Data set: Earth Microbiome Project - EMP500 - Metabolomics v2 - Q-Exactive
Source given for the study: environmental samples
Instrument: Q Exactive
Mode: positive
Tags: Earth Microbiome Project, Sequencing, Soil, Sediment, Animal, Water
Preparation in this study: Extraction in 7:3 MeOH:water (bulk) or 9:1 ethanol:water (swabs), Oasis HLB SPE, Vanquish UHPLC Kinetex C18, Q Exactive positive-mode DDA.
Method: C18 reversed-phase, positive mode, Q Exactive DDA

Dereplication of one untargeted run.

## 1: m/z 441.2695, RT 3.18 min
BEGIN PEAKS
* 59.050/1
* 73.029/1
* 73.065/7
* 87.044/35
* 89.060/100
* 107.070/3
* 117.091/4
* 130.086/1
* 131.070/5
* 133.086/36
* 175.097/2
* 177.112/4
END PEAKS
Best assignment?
Fragment formulas: 133.086 C6H13O3+, 89.060 C4H9O2+, 87.044 C4H7O2+, 73.065 C4H9O+. Composition C20H41O10+; not identified further. Confidence 1.00.
Ranked candidates: decaethylene glycol, OCCOCCOCCOCCOCCOCCOCCOCCOCCOCCO as [M+H-H2O]+: 0.20 | CCOCCOCCOCCOCCOCCOCCOCCOCCC(=O)OC as [M+H]+: 0.10 | C=COCCOCCOCCOCCOCCOCCOCCOCCOCCO as [M+H]+ (in silico): 0.07 | 1,4,7,10,13,16,19,22,25,28-decaoxacyclotriacontane, C1COCCOCCOCCOCCOCCOCCOCCOCCOCCO1 as [M+H]+: 0.05 | none of these: 0.58

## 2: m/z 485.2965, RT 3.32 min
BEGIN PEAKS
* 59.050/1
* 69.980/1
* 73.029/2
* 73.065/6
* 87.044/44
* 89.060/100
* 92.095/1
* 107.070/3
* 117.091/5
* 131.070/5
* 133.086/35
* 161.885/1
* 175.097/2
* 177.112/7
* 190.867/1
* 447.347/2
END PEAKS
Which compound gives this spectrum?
Fragments: 89.060 C4H9O2+, 87.044 C4H7O2+. Composition C22H45O11+; not identified further. Confidence 0.97.

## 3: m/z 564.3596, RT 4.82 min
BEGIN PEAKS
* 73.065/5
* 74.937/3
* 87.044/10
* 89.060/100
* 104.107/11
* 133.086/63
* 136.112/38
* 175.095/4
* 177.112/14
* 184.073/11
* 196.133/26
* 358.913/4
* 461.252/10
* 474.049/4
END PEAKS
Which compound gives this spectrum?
Assigned ions: 196.133 C11H18NO2+, 177.112 C8H17O4+, 133.086 C6H13O3+, 89.060 C4H9O2+, 87.044 C4H7O2+, 73.065 C4H9O+. Composition C24H54NO13+; not identified further. Confidence 1.00.

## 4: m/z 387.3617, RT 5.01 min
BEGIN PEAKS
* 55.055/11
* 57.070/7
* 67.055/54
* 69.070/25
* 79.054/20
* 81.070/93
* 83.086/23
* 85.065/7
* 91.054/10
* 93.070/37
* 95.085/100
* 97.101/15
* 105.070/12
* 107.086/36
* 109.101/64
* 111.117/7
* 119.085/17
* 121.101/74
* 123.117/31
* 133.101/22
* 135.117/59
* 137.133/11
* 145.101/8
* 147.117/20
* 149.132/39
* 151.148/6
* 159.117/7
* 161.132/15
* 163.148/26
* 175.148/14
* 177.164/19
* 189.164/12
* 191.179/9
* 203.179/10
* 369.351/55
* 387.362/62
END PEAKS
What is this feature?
Assigned ions: 121.101 C9H13+, 95.085 C7H11+, 81.070 C6H9+. Composition C27H47O+; not identified further. Likely class: Steroids and steroid derivatives. Confidence 1.00.

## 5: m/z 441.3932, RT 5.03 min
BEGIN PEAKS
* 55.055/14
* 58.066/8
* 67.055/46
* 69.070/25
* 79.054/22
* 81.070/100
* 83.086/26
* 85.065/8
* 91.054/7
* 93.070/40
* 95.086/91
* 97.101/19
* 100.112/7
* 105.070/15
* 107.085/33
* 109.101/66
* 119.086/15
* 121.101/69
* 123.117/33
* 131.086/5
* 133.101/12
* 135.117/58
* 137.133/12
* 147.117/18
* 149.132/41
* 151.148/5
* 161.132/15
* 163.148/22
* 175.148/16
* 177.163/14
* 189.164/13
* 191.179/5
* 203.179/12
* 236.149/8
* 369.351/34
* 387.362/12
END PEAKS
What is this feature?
Peaks explained: 95.086 C7H11+, 81.070 C6H9+. C27H53O4+; most likely C27H52O4 as [M+H]+. No structure assigned. Confidence 0.95.

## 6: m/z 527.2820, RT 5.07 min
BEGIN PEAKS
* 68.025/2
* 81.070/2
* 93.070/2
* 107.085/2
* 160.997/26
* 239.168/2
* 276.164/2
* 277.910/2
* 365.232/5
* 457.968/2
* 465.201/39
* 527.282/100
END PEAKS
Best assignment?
Not annotated.

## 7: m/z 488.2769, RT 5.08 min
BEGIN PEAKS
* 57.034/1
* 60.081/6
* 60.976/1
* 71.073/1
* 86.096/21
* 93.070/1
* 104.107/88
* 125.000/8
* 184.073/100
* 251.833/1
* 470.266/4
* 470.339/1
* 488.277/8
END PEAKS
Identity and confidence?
Fragments: 184.073 C5H15NO4P+, 125.000 C2H6O4P+, 104.107 C5H14NO+, 86.096 C5H12N+, 60.081 C3H10N+. Level 3: LPC 16:4 | C24H42NO7P | [M+H]+. The chain is known only by its carbons and double bonds.

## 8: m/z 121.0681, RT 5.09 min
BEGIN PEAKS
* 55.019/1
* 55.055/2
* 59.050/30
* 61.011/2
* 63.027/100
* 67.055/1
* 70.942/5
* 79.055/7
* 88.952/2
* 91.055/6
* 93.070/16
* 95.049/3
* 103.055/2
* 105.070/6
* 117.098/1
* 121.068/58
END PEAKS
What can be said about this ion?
Assigned ions: 63.027 C2H7S+, 59.050 C3H7O+. C5H13OS+; most likely C5H13OS as [M]+. No structure assigned. Confidence 0.94.
Ranked candidates for C5H13OS [M]+: 2-hydroxypropyl(dimethyl)sulfanium, CC(O)C[S+](C)C: 0.15 | CCC(O)[S+](C)C (in silico): 0.06 | CC(CO)[S+](C)C (in silico): 0.06 | 3-hydroxypropyl(dimethyl)sulfanium, C[S+](C)CCCO: 0.03 | none of these: 0.70
